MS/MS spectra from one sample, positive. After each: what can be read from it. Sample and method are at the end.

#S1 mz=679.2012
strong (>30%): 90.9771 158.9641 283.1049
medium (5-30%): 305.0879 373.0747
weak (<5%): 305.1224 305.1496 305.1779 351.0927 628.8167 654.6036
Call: No annotation. It comes off at 3.1 min.

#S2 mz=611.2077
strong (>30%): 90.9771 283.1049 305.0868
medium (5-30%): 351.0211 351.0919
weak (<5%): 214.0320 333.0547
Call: Not annotated. It comes off at 3.2 min.

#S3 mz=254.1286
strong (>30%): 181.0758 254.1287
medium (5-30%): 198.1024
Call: C15H16N3O+; most likely C15H15N3O as [M+H]+. No structure assigned. Estimated probability 0.93. It comes off at 3.2 min.
Peak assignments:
  254.1287 = C15H16N3O+ (precursor)
  198.1024 = C12H12N3+
  181.0758 = C12H9N2+
Chance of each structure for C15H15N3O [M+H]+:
  CCC(=O)NCc1nccc2c1[nH]c1ccccc12 (in silico) 0.17
  other 0.83

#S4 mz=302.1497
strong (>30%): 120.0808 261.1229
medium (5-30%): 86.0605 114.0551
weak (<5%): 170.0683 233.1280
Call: Tentative composition C16H20N3O3+. Another ion of the same compound would help confirm this. Estimated probability 0.87. It comes off at 3.3 min.
Peak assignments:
  261.1229 = C14H17N2O3+
  233.1280 = C13H17N2O2+
  120.0808 = C8H10N+
  114.0551 = C5H8NO2+
  86.0605 = C4H8NO+

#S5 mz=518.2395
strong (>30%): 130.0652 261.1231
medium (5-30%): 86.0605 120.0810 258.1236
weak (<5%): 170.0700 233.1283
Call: Composition C28H32N5O5+; not identified further. Class: Carboxylic acids and derivatives. Estimated probability 0.97. It comes off at 3.3 min.
Peak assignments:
  261.1231 = C14H17N2O3+
  258.1236 = C14H16N3O2+
  233.1283 = C13H17N2O2+
  130.0652 = C9H8N+
  120.0810 = C8H10N+
  86.0605 = C4H8NO+

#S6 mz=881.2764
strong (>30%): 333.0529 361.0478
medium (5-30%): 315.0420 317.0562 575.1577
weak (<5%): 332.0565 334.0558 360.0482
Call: Unknown. It comes off at 3.3 min.

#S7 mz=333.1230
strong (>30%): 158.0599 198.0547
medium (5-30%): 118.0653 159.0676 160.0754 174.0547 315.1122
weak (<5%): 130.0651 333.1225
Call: C20H17N2O3+; most likely C20H16N2O3 as [M+H]+. No structure assigned. Estimated probability 0.84. It comes off at 3.3 min.
Peak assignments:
  333.1225 = C20H17N2O3+ (precursor)
  315.1122 = C20H15N2O2+
  198.0547 = C12H8NO2+
  174.0547 = C10H8NO2+
  160.0754 = C10H10NO+
  159.0676 = C10H9NO+•
  158.0599 = C10H8NO+
  130.0651 = C9H8N+
  118.0653 = C8H8N+

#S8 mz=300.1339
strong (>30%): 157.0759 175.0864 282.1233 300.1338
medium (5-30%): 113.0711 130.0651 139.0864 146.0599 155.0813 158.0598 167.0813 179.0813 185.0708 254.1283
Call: Composition C16H18N3O3+; not identified further. Class: Indoles and derivatives. Estimated probability 1.00. It comes off at 3.4 min.
Peak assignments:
  300.1338 = C16H18N3O3+ (precursor)
  282.1233 = C16H16N3O2+
  254.1283 = C15H16N3O+
  185.0708 = C11H9N2O+
  179.0813 = C9H11N2O2+
  175.0864 = C10H11N2O+
  167.0813 = C8H11N2O2+
  158.0598 = C10H8NO+
  157.0759 = C10H9N2+
  155.0813 = C7H11N2O2+
  146.0599 = C9H8NO+
  139.0864 = C7H11N2O+
  130.0651 = C9H8N+
  113.0711 = C5H9N2O+

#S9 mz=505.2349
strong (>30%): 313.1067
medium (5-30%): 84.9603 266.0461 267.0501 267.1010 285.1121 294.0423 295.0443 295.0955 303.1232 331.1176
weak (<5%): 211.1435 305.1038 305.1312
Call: Unknown. It comes off at 3.5 min.

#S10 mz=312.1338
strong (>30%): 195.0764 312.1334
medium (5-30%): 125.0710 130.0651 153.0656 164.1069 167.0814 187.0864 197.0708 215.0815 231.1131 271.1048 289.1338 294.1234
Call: Composition C17H18N3O3+; not identified further. Estimated probability 1.00. It comes off at 3.6 min.
Peak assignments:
  312.1334 = C17H18N3O3+ (precursor)
  294.1234 = C17H16N3O2+
  231.1131 = C13H15N2O2+
  215.0815 = C12H11N2O2+
  197.0708 = C12H9N2O+
  195.0764 = C9H11N2O3+
  187.0864 = C11H11N2O+
  167.0814 = C8H11N2O2+
  164.1069 = C10H14NO+
  153.0656 = C7H9N2O2+
  130.0651 = C9H8N+
  125.0710 = C6H9N2O+

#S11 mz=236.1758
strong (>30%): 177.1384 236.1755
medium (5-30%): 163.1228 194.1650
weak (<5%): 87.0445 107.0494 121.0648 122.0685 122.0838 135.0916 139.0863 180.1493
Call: Tentative composition C13H22N3O+. Estimated probability 0.64. It comes off at 3.7 min.
Peak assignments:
  236.1755 = C13H22N3O+ (precursor)
  194.1650 = C11H20N3+
  177.1384 = C11H17N2+
  163.1228 = C10H15N2+
  121.0648 = C8H9O+

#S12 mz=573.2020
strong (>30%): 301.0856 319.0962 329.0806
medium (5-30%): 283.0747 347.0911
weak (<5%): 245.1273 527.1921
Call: Unknown. It comes off at 3.7 min.

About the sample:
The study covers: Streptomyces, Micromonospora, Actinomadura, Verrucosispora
Mass spectrometer: Q Exactive
Preparation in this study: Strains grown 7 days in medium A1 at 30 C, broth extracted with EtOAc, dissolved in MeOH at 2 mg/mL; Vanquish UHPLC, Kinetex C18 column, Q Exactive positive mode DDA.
Run details: method: Q Exactive, C18, positive mode; medium: medium A1; material: bacterial culture crude extract; extract: ethyl acetate; time: 7 days; strain: PTE-021
Dataset: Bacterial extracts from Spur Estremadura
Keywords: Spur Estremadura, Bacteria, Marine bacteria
